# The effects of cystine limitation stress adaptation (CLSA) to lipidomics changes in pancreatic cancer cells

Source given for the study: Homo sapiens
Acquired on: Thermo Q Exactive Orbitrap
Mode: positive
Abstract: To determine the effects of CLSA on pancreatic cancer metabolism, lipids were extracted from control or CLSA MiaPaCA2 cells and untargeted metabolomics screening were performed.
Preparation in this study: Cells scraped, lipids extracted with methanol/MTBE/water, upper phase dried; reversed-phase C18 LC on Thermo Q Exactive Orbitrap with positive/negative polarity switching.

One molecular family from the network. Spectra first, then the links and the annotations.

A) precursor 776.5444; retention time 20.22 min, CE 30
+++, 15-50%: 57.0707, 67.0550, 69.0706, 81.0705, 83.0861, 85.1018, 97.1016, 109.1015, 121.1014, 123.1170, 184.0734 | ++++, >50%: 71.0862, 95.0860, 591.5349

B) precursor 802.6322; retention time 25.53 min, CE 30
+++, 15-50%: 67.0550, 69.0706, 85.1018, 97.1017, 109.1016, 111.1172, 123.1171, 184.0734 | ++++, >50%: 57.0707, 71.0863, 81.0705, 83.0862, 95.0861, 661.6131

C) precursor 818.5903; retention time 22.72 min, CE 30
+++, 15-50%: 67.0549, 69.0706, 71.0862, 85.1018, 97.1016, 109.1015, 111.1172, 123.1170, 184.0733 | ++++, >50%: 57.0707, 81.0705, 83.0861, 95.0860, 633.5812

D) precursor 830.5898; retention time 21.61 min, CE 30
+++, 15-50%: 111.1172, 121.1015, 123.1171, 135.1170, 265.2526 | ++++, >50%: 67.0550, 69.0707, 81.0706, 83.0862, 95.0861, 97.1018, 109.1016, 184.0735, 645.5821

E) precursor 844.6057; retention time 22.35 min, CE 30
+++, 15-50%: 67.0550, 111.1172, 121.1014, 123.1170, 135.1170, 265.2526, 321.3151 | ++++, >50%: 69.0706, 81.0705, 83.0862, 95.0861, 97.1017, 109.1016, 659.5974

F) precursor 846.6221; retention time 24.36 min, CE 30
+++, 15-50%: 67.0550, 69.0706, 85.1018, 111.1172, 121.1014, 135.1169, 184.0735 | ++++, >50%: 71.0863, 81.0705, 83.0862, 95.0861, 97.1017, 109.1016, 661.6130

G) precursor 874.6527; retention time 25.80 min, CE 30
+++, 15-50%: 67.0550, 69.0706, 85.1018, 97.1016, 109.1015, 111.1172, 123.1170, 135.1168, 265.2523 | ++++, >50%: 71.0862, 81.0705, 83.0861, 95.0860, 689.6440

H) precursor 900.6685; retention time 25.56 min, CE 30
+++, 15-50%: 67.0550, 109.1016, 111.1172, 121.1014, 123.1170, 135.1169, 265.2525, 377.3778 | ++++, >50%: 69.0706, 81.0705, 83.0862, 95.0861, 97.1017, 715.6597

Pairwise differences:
G - F: 28.0306 (+C2H4)
G - E: 30.0470 (+C2H6)
G - C: 56.0624 (+C4H8)
G - D: 44.0629 (+C3H8)
F - B: 43.9899 (+CO2)
H - F: 54.0464 (+C4H6)
F - A: 70.0778 (+C5H10)

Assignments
G: Main product ions: 689.6440 C45H85O4+, 95.0860 C7H11+, 83.0861 C6H11+, 81.0705 C6H9+. [M+H]+ of PS 42:1, C48H92NO10P (rule-based lipid annotation).
F: phosphatidylserine; PS 40:1; C46H88NO10P; [M+H]+.
E: Fragments: 659.5974 C43H79O4+, 95.0861 C7H11+, 83.0862 C6H11+. Lipid: PS 40:2 (C46H86NO10P, [M+H]+).
C: [M+H]+ of PS 38:1, C44H84NO10P (rule-based lipid annotation).
D: Peaks explained: 645.5821 C42H77O4+, 95.0861 C7H11+, 83.0862 C6H11+. Fragments are those of a phosphatidylserine. Mass fits PS 39:2, C45H84NO10P, as [M+H]+.
B: The ion is C45H89NO8P+.
H: Assigned ions: 715.6597 C47H87O4+, 81.0705 C6H9+. PS 44:2, C50H94NO10P, [M+H]+; phosphatidylserine by its class-specific fragments.
A: [M+H]+ of PS 35:1, C41H78NO10P (rule-based lipid annotation).
